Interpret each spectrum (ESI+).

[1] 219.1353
• 69.045 — 8 C3H5N2+,
• 95.060 — 7 C5H7N2+,
• 96.055 — 9 C4H6N3+,
• 110.071 — 6 C5H8N3+,
• 120.055 — 5 C6H6N3+ (C4H9N3 lost),
• 131.085 — 3,
• 136.087 — 4,
• 137.082 — 45 C6H9N4+ (C4H6N2 lost),
• 145.101 — 3,
• 151.098 — 3,
• 155.093 — 3,
• 159.080 — 4,
• 159.117 — 3,
• 161.082 — 41 C8H9N4+ (C2H6N2 lost),
• 178.109 — 100 C8H12N5+ (C2H3N lost),
• 179.092 — 5,
• 202.109 — 10 C10H12N5+ (NH3 lost),
• 219.135 — 23 C10H15N6+ precursor
-> The ion is C10H15N6+. Observed at 11.9 min.

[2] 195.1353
• 68.049 — 5 C4H6N+,
• 71.060 — 46 C3H7N2+,
• 84.055 — 5 C3H6N3+,
• 93.070 — 4,
• 95.060 — 11 C5H7N2+,
• 96.055 — 9 C4H6N3+ (C4H9N3 lost),
• 110.071 — 5 C5H8N3+ (C3H7N3 lost),
• 112.050 — 4,
• 113.082 — 59 C4H9N4+ (C4H6N2 lost),
• 120.055 — 5 C6H6N3+ (C2H9N3 lost),
• 135.080 — 4,
• 137.082 — 40 C6H9N4+ (C2H6N2 lost),
• 149.082 — 5 C7H9N4+ (CH6N2 lost),
• 153.077 — 6,
• 154.109 — 100 C6H12N5+ (C2H3N lost),
• 161.082 — 40,
• 178.108 — 54 C8H12N5+ (NH3 lost),
• 195.135 — 27 C8H15N6+ precursor
-> The ion is C8H15N6+. Observed at 12.0 min.

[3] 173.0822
• 64.018 — 3,
• 66.034 — 3,
• 78.034 — 3,
• 80.049 — 3,
• 91.029 — 100 C5H3N2+ (C4H6N2 lost),
• 91.054 — 2,
• 92.037 — 7,
• 105.045 — 16 C6H5N2+ (C3H4N2 lost),
• 105.070 — 4,
• 108.056 — 3,
• 121.063 — 3,
• 131.085 — 7,
• 132.055 — 76 C7H6N3+ (C2H3N lost),
• 133.063 — 15 C7H7N3+•,
• 145.101 — 5,
• 146.071 — 14 C8H8N3+ (HCN lost),
• 150.066 — 8,
• 173.082 — 86 C9H9N4+ precursor
-> The ion is C9H9N4+. Observed at 12.0 min.

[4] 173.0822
• 64.018 — 3,
• 66.034 — 5 C4H4N+,
• 83.049 — 3,
• 91.029 — 100 C5H3N2+ (C4H6N2 lost),
• 91.054 — 4 C7H7+ (C2H2N4 lost),
• 92.037 — 6,
• 105.045 — 16 C6H5N2+ (C3H4N2 lost),
• 117.070 — 4,
• 121.063 — 3,
• 131.085 — 6,
• 132.055 — 73 C7H6N3+ (C2H3N lost),
• 133.063 — 12 C7H7N3+•,
• 145.101 — 9,
• 146.071 — 18 C8H8N3+ (HCN lost),
• 150.066 — 10,
• 158.072 — 6,
• 158.109 — 4,
• 173.082 — 88 C9H9N4+ precursor
-> The ion is C9H9N4+. Observed at 11.9 min.

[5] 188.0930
• 65.026 — 63 C4H3N+•,
• 66.034 — 11 C4H4N+,
• 79.029 — 15 C4H3N2+,
• 105.045 — 8 C6H5N2+ (C3H5N3 lost),
• 106.040 — 26 C5H4N3+ (C4H6N2 lost),
• 106.052 — 95 C6H6N2+•,
• 107.060 — 33 C6H7N2+ (C3H3N3 lost),
• 120.055 — 34 C6H6N3+ (C3H4N2 lost),
• 123.982 — 7,
• 146.071 — 24 C8H8N3+ (CH2N2 lost),
• 147.066 — 63 C7H7N4+ (C2H3N lost),
• 147.079 — 90 C8H9N3+•,
• 148.074 — 11 C7H8N4+•,
• 161.082 — 18 C8H9N4+ (HCN lost),
• 165.008 — 10,
• 165.077 — 77,
• 173.082 — 11,
• 188.093 — 100 C9H10N5+ precursor
-> The ion is C9H10N5+. Observed at 11.9 min.

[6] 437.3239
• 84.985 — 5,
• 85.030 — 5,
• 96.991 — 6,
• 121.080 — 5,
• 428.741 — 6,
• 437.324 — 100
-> Not annotated. Observed at 11.9 min.

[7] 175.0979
• 65.026 — 5,
• 66.034 — 11 C4H4N+,
• 80.049 — 4 C5H6N+ (C4H5N3 lost),
• 83.060 — 17 C4H7N2+ (C5H4N2 lost),
• 92.037 — 17 C5H4N2+•,
• 93.040 — 15,
• 93.044 — 31 C5H5N2+ (C4H6N2 lost),
• 95.060 — 4 C5H7N2+ (C4H4N2 lost),
• 107.060 — 14 C6H7N2+ (C3H4N2 lost),
• 108.068 — 4,
• 111.055 — 4,
• 133.051 — 4 C6H5N4+ (C3H6 lost),
• 133.063 — 7 C7H7N3+•,
• 134.066 — 16,
• 134.071 — 47 C7H8N3+ (C2H3N lost),
• 135.079 — 30 C7H9N3+•,
• 148.087 — 15 C8H10N3+ (HCN lost),
• 175.098 — 100 C9H11N4+ precursor
-> The ion is C9H11N4+. Observed at 12.0 min.

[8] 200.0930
• 56.049 — 8 C3H6N+,
• 66.034 — 100 C4H4N+,
• 67.029 — 3,
• 77.013 — 5 C4HN2+,
• 81.044 — 2,
• 109.039 — 9,
• 118.040 — 79 C6H4N3+ (C4H6N2 lost),
• 120.055 — 3,
• 132.055 — 7 C7H6N3+ (C3H4N2 lost),
• 133.063 — 12 C7H7N3+•,
• 136.050 — 61,
• 159.066 — 61 C8H7N4+ (C2H3N lost),
• 160.074 — 32 C8H8N4+•,
• 173.082 — 6 C9H9N4+ (HCN lost),
• 177.077 — 3,
• 200.093 — 41 C10H10N5+ precursor
-> The ion is C10H10N5+. Observed at 12.0 min.

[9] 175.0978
• 65.026 — 4,
• 66.034 — 10 C4H4N+,
• 81.044 — 4 C4H5N2+ (C5H6N2 lost),
• 83.060 — 16 C4H7N2+ (C5H4N2 lost),
• 92.037 — 19 C5H4N2+•,
• 93.040 — 21,
• 93.044 — 31 C5H5N2+ (C4H6N2 lost),
• 95.060 — 4 C5H7N2+ (C4H4N2 lost),
• 107.048 — 5 C5H5N3+•,
• 107.060 — 14 C6H7N2+ (C3H4N2 lost),
• 108.068 — 4,
• 111.055 — 5,
• 133.063 — 7 C7H7N3+•,
• 134.066 — 14,
• 134.071 — 47 C7H8N3+ (C2H3N lost),
• 135.079 — 29 C7H9N3+•,
• 148.087 — 15 C8H10N3+ (HCN lost),
• 175.097 — 100 C9H11N4+ precursor
-> The ion is C9H11N4+. Observed at 11.9 min.

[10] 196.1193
• 68.049 — 3,
• 71.060 — 19 C3H7N2+,
• 72.044 — 3,
• 95.060 — 7 C5H7N2+,
• 96.055 — 5 C4H6N3+,
• 97.076 — 3,
• 112.087 — 3,
• 113.082 — 100 C4H9N4+ (C4H5NO lost),
• 122.071 — 3,
• 137.082 — 39 C6H9N4+ (C2H5NO lost),
• 154.108 — 4 C6H12N5+ (C2H2O lost),
• 155.093 — 52 C6H11N4O+ (C2H3N lost),
• 161.082 — 10 C8H9N4+ (H2O + NH3 lost),
• 162.085 — 3,
• 178.109 — 6 C8H12N5+ (H2O lost),
• 179.093 — 30 C8H11N4O+ (NH3 lost),
• 179.112 — 5,
• 196.119 — 24 C8H14N5O+ precursor
-> The ion is C8H14N5O+. Observed at 12.0 min.

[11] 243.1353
• 93.044 — 2,
• 120.055 — 7 C6H6N3+,
• 121.063 — 3,
• 134.071 — 2,
• 161.082 — 100 C8H9N4+ (C4H6N2 lost),
• 179.093 — 27,
• 202.109 — 73 C10H12N5+ (C2H3N lost),
• 220.119 — 37,
• 243.136 — 10 C12H15N6+ precursor
-> The ion is C12H15N6+. Another ion of the same compound would help confirm this. Observed at 11.9 min.

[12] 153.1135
• 54.034 — 33 C3H4N+ (C4H9N3 lost),
• 56.049 — 5 C3H6N+ (C4H7N3 lost),
• 59.060 — 10 C2H7N2+ (C5H6N2 lost),
• 68.049 — 17 C4H6N+ (C3H7N3 lost),
• 69.045 — 6 C3H5N2+ (C4H8N2 lost),
• 70.065 — 26 C4H8N+ (C3H5N3 lost),
• 71.060 — 17 C3H7N2+ (C4H6N2 lost),
• 83.060 — 9 C4H7N2+ (C3H6N2 lost),
• 85.076 — 14 C4H9N2+ (C3H4N2 lost),
• 95.060 — 53 C5H7N2+ (C2H6N2 lost),
• 109.076 — 12 C6H9N2+ (CH4N2 lost),
• 110.071 — 95 C5H8N3+ (C2H5N lost),
• 111.079 — 90,
• 111.091 — 19 C6H11N2+ (CH2N2 lost),
• 112.050 — 9,
• 112.087 — 100 C5H10N3+ (C2H3N lost),
• 136.087 — 81 C7H10N3+ (NH3 lost),
• 153.113 — 86 C7H13N4+ precursor
-> The ion is C7H13N4+. Observed at 11.9 min.

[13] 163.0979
• 54.034 — 80 C3H4N+,
• 55.029 — 35 C2H3N2+,
• 55.037 — 30,
• 65.026 — 28 C4H3N+•,
• 81.044 — 65 C4H5N2+ (C4H6N2 lost),
• 82.040 — 78 C3H4N3+ (C5H7N lost),
• 82.048 — 29,
• 82.052 — 32,
• 96.055 — 25 C4H6N3+ (C4H5N lost),
• 106.052 — 78 C6H6N2+•,
• 122.071 — 100 C6H8N3+ (C2H3N lost),
• 123.066 — 91 C5H7N4+ (C3H4 lost),
• 123.074 — 68,
• 123.079 — 38 C6H9N3+•,
• 124.063 — 21,
• 137.071 — 24,
• 147.066 — 24 C7H7N4+ (CH4 lost),
• 147.079 — 35 C8H9N3+•
-> The ion is C8H11N4+. Observed at 11.9 min.

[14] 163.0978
• 54.034 — 77 C3H4N+,
• 68.049 — 4 C4H6N+ (C4H5N3 lost),
• 79.029 — 5 C4H3N2+ (C4H8N2 lost),
• 81.044 — 53 C4H5N2+ (C4H6N2 lost),
• 82.052 — 20,
• 95.060 — 15 C5H7N2+ (C3H4N2 lost),
• 97.076 — 10 C5H9N2+ (C3H2N2 lost),
• 105.045 — 2,
• 121.076 — 4,
• 122.071 — 100 C6H8N3+ (C2H3N lost),
• 123.079 — 11 C6H9N3+•,
• 136.087 — 23 C7H10N3+ (HCN lost),
• 140.082 — 34,
• 146.071 — 2,
• 163.098 — 61 C8H11N4+ precursor
-> The ion is C8H11N4+. Observed at 11.9 min.

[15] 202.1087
• 54.034 — 3,
• 67.029 — 3,
• 68.049 — 6 C4H6N+,
• 79.029 — 13 C4H3N2+,
• 93.044 — 18 C5H5N2+,
• 95.060 — 4 C5H7N2+,
• 96.044 — 3,
• 119.060 — 5 C7H7N2+ (C3H5N3 lost),
• 120.055 — 33 C6H6N3+ (C4H6N2 lost),
• 121.063 — 10,
• 132.055 — 4,
• 134.071 — 8 C7H8N3+ (C3H4N2 lost),
• 161.082 — 100 C8H9N4+ (C2H3N lost),
• 162.090 — 4,
• 173.082 — 2,
• 175.098 — 3,
• 179.092 — 29,
• 202.108 — 36 C10H12N5+ precursor
-> The ion is C10H12N5+. Observed at 12.0 min.

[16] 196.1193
• 59.060 — 3,
• 71.060 — 18 C3H7N2+,
• 72.044 — 4,
• 95.060 — 6 C5H7N2+,
• 96.055 — 6 C4H6N3+,
• 110.071 — 3,
• 112.087 — 3,
• 113.082 — 100 C4H9N4+ (C4H5NO lost),
• 122.071 — 3,
• 128.082 — 3,
• 137.082 — 38 C6H9N4+ (C2H5NO lost),
• 154.109 — 4,
• 155.093 — 53 C6H11N4O+ (C2H3N lost),
• 161.082 — 8 C8H9N4+ (H2O + NH3 lost),
• 178.109 — 5 C8H12N5+ (H2O lost),
• 179.093 — 33 C8H11N4O+ (NH3 lost),
• 179.112 — 4,
• 196.119 — 29 C8H14N5O+ precursor
-> The ion is C8H14N5O+. Observed at 11.9 min.

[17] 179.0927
• 54.034 — 3,
• 56.013 — 4 C2H2NO+,
• 68.049 — 15 C4H6N+,
• 69.045 — 9 C3H5N2+,
• 81.045 — 8 C4H5N2+ (C4H6N2O lost),
• 83.060 — 3,
• 95.060 — 39 C5H7N2+ (C3H4N2O lost),
• 96.055 — 8 C4H6N3+ (C4H5NO lost),
• 97.039 — 5 C4H5N2O+ (C4H6N2 lost),
• 110.071 — 9 C5H8N3+ (C3H3NO lost),
• 111.055 — 3,
• 120.055 — 8 C6H6N3+ (C2H5NO lost),
• 122.071 — 4,
• 137.082 — 100 C6H9N4+ (C2H2O lost),
• 138.066 — 6 C6H8N3O+ (C2H3N lost),
• 161.082 — 10 C8H9N4+ (H2O lost),
• 162.085 — 3,
• 179.093 — 19 C8H11N4O+ precursor
-> The ion is C8H11N4O+. Observed at 12.0 min.

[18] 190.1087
• 66.034 — 4 C4H4N+,
• 67.029 — 54 C3H3N2+,
• 80.049 — 12 C5H6N+,
• 81.044 — 5 C4H5N2+,
• 91.029 — 11 C5H3N2+ (C4H9N3 lost),
• 107.060 — 7 C6H7N2+ (C3H5N3 lost),
• 108.055 — 17 C5H6N3+ (C4H6N2 lost),
• 108.064 — 6,
• 110.071 — 5 C5H8N3+ (C4H4N2 lost),
• 122.071 — 8 C6H8N3+ (C3H4N2 lost),
• 124.087 — 4,
• 132.055 — 25 C7H6N3+ (C2H6N2 lost),
• 148.087 — 8 C8H10N3+ (CH2N2 lost),
• 149.082 — 100 C7H9N4+ (C2H3N lost),
• 150.090 — 5,
• 163.098 — 4,
• 173.082 — 24 C9H9N4+ (NH3 lost),
• 190.108 — 34 C9H12N5+ precursor
-> The ion is C9H12N5+. Observed at 11.9 min.

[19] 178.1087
• 54.034 — 11 C3H4N+,
• 55.029 — 10 C2H3N2+,
• 59.060 — 19 C2H7N2+,
• 68.049 — 26 C4H6N+,
• 69.045 — 24 C3H5N2+,
• 93.045 — 16 C5H5N2+ (C3H7N3 lost),
• 95.060 — 48 C5H7N2+ (C3H5N3 lost),
• 96.055 — 51 C4H6N3+ (C4H6N2 lost),
• 110.071 — 25 C5H8N3+ (C3H4N2 lost),
• 120.055 — 46 C6H6N3+ (C2H6N2 lost),
• 121.063 — 15 C6H7N3+•,
• 122.071 — 11 C6H8N3+ (C2H4N2 lost),
• 124.087 — 13 C6H10N3+ (C2H2N2 lost),
• 136.087 — 19 C7H10N3+ (CH2N2 lost),
• 137.082 — 97 C6H9N4+ (C2H3N lost),
• 151.098 — 9 C7H11N4+ (HCN lost),
• 161.082 — 100 C8H9N4+ (NH3 lost),
• 178.109 — 60 C8H12N5+ precursor
-> The ion is C8H12N5+. Observed at 11.9 min.

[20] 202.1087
• 54.034 — 3,
• 68.049 — 4 C4H6N+,
• 79.029 — 11 C4H3N2+,
• 93.044 — 14 C5H5N2+,
• 95.060 — 4,
• 96.044 — 3,
• 119.060 — 4,
• 120.055 — 29 C6H6N3+ (C4H6N2 lost),
• 121.063 — 8,
• 132.055 — 3,
• 134.071 — 6 C7H8N3+ (C3H4N2 lost),
• 161.082 — 100 C8H9N4+ (C2H3N lost),
• 162.090 — 3,
• 173.082 — 3,
• 175.098 — 4,
• 179.093 — 24,
• 202.108 — 33 C10H12N5+ precursor
-> The ion is C10H12N5+. Observed at 11.9 min.

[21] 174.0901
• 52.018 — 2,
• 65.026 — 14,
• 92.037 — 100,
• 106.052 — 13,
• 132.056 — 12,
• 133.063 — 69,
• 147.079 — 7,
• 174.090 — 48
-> Unassigned. Observed at 12.0 min.

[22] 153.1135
• 54.034 — 26 C3H4N+ (C4H9N3 lost),
• 59.060 — 10 C2H7N2+ (C5H6N2 lost),
• 68.049 — 17 C4H6N+ (C3H7N3 lost),
• 69.044 — 8 C3H5N2+ (C4H8N2 lost),
• 70.065 — 25 C4H8N+ (C3H5N3 lost),
• 71.060 — 19 C3H7N2+ (C4H6N2 lost),
• 83.060 — 9 C4H7N2+ (C3H6N2 lost),
• 85.076 — 13 C4H9N2+ (C3H4N2 lost),
• 95.060 — 52 C5H7N2+ (C2H6N2 lost),
• 96.068 — 6,
• 109.076 — 10 C6H9N2+ (CH4N2 lost),
• 110.071 — 87 C5H8N3+ (C2H5N lost),
• 111.079 — 73,
• 111.091 — 20 C6H11N2+ (CH2N2 lost),
• 112.087 — 100 C5H10N3+ (C2H3N lost),
• 126.102 — 7 C6H12N3+ (HCN lost),
• 136.087 — 75 C7H10N3+ (NH3 lost),
• 153.113 — 73 C7H13N4+ precursor
-> The ion is C7H13N4+. Observed at 12.0 min.

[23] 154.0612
• 58.029 — 45 C2H4NO+ (C4H4N2O lost),
• 70.065 — 9 C4H8N+ (C2N2O2 lost),
• 71.060 — 31 C3H7N2+ (C3HNO2 lost),
• 72.044 — 10 C3H6NO+ (C3H2N2O lost),
• 81.044 — 9 C4H5N2+ (C2H3NO2 lost),
• 85.039 — 100 C3H5N2O+ (C3H3NO lost),
• 95.060 — 19 C5H7N2+ (CHNO2 lost),
• 99.055 — 12 C4H7N2O+ (C2HNO lost),
• 111.074 — 8,
• 111.091 — 13,
• 112.050 — 27 C4H6N3O+ (C2H2O lost),
• 112.087 — 46,
• 113.034 — 33 C4H5N2O2+ (C2H3N lost),
• 113.082 — 11,
• 127.050 — 23 C5H7N2O2+ (HCN lost),
• 136.087 — 18,
• 137.090 — 8,
• 154.061 — 72 C6H8N3O2+ precursor
-> The ion is C6H8N3O2+. Observed at 12.0 min.

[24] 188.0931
• 65.026 — 64 C4H3N+•,
• 66.034 — 15 C4H4N+,
• 79.029 — 13 C4H3N2+,
• 93.045 — 8 C5H5N2+ (C4H5N3 lost),
• 106.040 — 32 C5H4N3+ (C4H6N2 lost),
• 106.052 — 100 C6H6N2+•,
• 107.060 — 35 C6H7N2+ (C3H3N3 lost),
• 120.055 — 33 C6H6N3+ (C3H4N2 lost),
• 121.966 — 8,
• 122.071 — 7 C6H8N3+ (C3H2N2 lost),
• 146.071 — 23 C8H8N3+ (CH2N2 lost),
• 147.066 — 59 C7H7N4+ (C2H3N lost),
• 147.079 — 83 C8H9N3+•,
• 148.074 — 15 C7H8N4+•,
• 161.082 — 24 C8H9N4+ (HCN lost),
• 165.008 — 10,
• 165.077 — 73,
• 188.093 — 92 C9H10N5+ precursor
-> The ion is C9H10N5+. Observed at 12.0 min.

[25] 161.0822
• 52.018 — 5 C3H2N+,
• 54.034 — 6 C3H4N+,
• 66.034 — 6 C4H4N+ (C4H5N3 lost),
• 67.029 — 7 C3H3N2+ (C5H6N2 lost),
• 68.049 — 12 C4H6N+ (C4H3N3 lost),
• 79.029 — 40 C4H3N2+ (C4H6N2 lost),
• 81.044 — 5 C4H5N2+ (C4H4N2 lost),
• 93.045 — 29 C5H5N2+ (C3H4N2 lost),
• 95.060 — 4 C5H7N2+ (C3H2N2 lost),
• 96.044 — 6,
• 107.060 — 6 C6H7N2+ (C2H2N2 lost),
• 111.055 — 3,
• 119.060 — 7 C7H7N2+ (CH2N2 lost),
• 120.055 — 83 C6H6N3+ (C2H3N lost),
• 121.063 — 66 C6H7N3+•,
• 134.071 — 17 C7H8N3+ (HCN lost),
• 138.066 — 13,
• 161.082 — 100 C8H9N4+ precursor
-> The ion is C8H9N4+. Observed at 12.0 min.

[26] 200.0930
• 56.049 — 9 C3H6N+,
• 66.034 — 100 C4H4N+,
• 67.029 — 3,
• 77.013 — 5 C4HN2+,
• 91.029 — 2,
• 105.045 — 3,
• 109.040 — 9,
• 118.040 — 81 C6H4N3+ (C4H6N2 lost),
• 120.056 — 5 C6H6N3+ (C4H4N2 lost),
• 122.071 — 2,
• 132.056 — 8 C7H6N3+ (C3H4N2 lost),
• 133.063 — 18 C7H7N3+•,
• 136.051 — 63,
• 159.067 — 56 C8H7N4+ (C2H3N lost),
• 160.074 — 26 C8H8N4+•,
• 173.082 — 6 C9H9N4+ (HCN lost),
• 177.077 — 3,
• 200.093 — 28 C10H10N5+ precursor
-> The ion is C10H10N5+. Observed at 11.9 min.

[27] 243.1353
• 120.056 — 6 C6H6N3+,
• 121.063 — 2,
• 161.082 — 100 C8H9N4+ (C4H6N2 lost),
• 179.093 — 25,
• 202.109 — 65 C10H12N5+ (C2H3N lost),
• 220.119 — 32,
• 243.136 — 8 C12H15N6+ precursor
-> The ion is C12H15N6+. Another ion of the same compound would help confirm this. Observed at 12.0 min.

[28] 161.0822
• 52.018 — 7 C3H2N+,
• 54.034 — 7 C3H4N+,
• 66.034 — 8 C4H4N+ (C4H5N3 lost),
• 67.029 — 9 C3H3N2+ (C5H6N2 lost),
• 68.049 — 13 C4H6N+ (C4H3N3 lost),
• 79.029 — 43 C4H3N2+ (C4H6N2 lost),
• 81.045 — 6 C4H5N2+ (C4H4N2 lost),
• 93.045 — 35 C5H5N2+ (C3H4N2 lost),
• 95.060 — 4 C5H7N2+ (C3H2N2 lost),
• 96.044 — 6,
• 105.070 — 4,
• 107.060 — 5 C6H7N2+ (C2H2N2 lost),
• 119.060 — 6 C7H7N2+ (CH2N2 lost),
• 120.055 — 86 C6H6N3+ (C2H3N lost),
• 121.063 — 72 C6H7N3+•,
• 134.071 — 18 C7H8N3+ (HCN lost),
• 138.066 — 12,
• 161.082 — 100 C8H9N4+ precursor
-> The ion is C8H9N4+. Observed at 11.9 min.

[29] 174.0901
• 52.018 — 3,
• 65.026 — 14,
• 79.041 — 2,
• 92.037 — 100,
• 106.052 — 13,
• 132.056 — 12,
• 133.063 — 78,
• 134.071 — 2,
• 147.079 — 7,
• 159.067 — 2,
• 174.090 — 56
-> Unknown. Observed at 11.9 min.

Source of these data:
Instrument: Orbitrap Fusion Lumos
Study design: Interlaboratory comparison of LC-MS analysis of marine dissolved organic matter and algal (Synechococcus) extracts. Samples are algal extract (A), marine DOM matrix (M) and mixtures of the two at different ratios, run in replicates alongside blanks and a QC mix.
Material: marine dissolved organic matter
Method: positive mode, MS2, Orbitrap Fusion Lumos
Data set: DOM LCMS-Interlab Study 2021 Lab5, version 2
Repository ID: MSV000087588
